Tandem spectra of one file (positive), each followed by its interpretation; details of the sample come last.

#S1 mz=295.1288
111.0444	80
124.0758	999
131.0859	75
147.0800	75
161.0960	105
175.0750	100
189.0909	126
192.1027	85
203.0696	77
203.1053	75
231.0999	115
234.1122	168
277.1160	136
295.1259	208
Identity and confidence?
Composition C14H19N2O5+; not identified further. RT 2.7 min.
Assigned peaks: m/z 111.0444 C6H7O2+ (loss of C8H12N2O3); m/z 124.0758 C7H10NO+ (loss of C7H9NO4); m/z 131.0859 C10H11+ (loss of C4H8N2O5); m/z 147.0800 C10H11O+ (loss of C4H8N2O4); m/z 161.0960 C11H13O+ (loss of C3H6N2O4); m/z 175.0750 C11H11O2+ (loss of C3H8N2O3); m/z 189.0909 C12H13O2+ (loss of C2H6N2O3); m/z 192.1027 C11H14NO2+ (loss of C3H5NO3)

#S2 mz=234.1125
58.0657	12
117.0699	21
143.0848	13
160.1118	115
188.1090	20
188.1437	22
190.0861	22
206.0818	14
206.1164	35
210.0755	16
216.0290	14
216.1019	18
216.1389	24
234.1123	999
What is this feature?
Composition C13H16NO3+; not identified further. RT 2.8 min.
Assigned peaks: m/z 58.0657 C3H8N+ (loss of C10H8O3); m/z 117.0699 C9H9+ (loss of C4H7NO3); m/z 160.1118 C11H14N+ (loss of C2H2O3); m/z 190.0861 C11H12NO2+ (loss of C2H4O); m/z 206.0818 C11H12NO3+ (loss of C2H4); m/z 216.1019 C13H14NO2+ (loss of H2O); m/z 234.1123 precursor

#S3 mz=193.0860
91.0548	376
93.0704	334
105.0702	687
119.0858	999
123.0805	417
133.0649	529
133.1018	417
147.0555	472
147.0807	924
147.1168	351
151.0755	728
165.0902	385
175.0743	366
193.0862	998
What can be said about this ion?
Composition C11H13O3+; not identified further. RT 2.8 min.
Assigned peaks: m/z 91.0548 C7H7+ (loss of C4H6O3); m/z 93.0704 C7H9+ (loss of C4H4O3); m/z 105.0702 C8H9+ (loss of C3H4O3); m/z 119.0858 C9H11+ (loss of C2H2O3); m/z 123.0805 C8H11O+ (loss of C3H2O2); m/z 133.0649 C9H9O+ (loss of C2H4O2); m/z 147.0807 C10H11O+ (loss of CH2O2); m/z 151.0755 C9H11O2+ (loss of C2H2O); m/z 193.0862 precursor

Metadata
Source given for the study: environmental samples
MS platform: Q Exactive HF
Preparation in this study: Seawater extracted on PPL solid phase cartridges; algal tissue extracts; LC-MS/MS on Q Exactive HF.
This injection: extract: PPL solid phase extraction; setting: kelp forest site 2; material: seawater dissolved organic matter; water position: Benthos
Title: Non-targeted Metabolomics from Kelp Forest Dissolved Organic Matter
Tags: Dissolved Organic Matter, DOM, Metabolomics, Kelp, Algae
